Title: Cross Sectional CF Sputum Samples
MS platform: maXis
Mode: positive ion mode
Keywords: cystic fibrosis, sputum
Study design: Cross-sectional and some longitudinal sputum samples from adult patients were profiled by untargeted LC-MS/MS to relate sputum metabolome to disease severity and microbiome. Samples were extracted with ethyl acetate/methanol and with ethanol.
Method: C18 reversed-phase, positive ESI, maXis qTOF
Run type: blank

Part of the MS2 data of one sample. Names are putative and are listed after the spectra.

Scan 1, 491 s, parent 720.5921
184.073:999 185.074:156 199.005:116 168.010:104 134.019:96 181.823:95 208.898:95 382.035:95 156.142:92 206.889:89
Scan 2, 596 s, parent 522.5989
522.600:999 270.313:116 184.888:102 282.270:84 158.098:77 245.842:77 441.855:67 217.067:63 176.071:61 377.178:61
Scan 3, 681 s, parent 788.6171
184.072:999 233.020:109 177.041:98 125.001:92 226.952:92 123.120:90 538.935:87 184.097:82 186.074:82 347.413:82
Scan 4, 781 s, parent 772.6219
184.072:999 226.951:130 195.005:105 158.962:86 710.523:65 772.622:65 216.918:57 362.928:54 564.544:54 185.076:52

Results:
1 (720.5921): Level 3: PC O-32:0 | C40H82NO7P | [M+H]+.
2 (522.5989): No confident match or formula.
3 (788.6171): PC 36:1, C44H86NO8P, [M+H]+; phosphatidylcholine by its class-specific fragments.
Peak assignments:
  184.097 = C9H14NO3+
  233.020 = C8H10O6P+
4 (772.6219): [M+H]+ of PC O-36:2, C44H86NO7P (rule-based lipid annotation). Only the total of carbons and double bonds is known.
Peak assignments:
  195.005 = C5H8O6P+
  772.622 = C44H87NO7P+ (precursor)
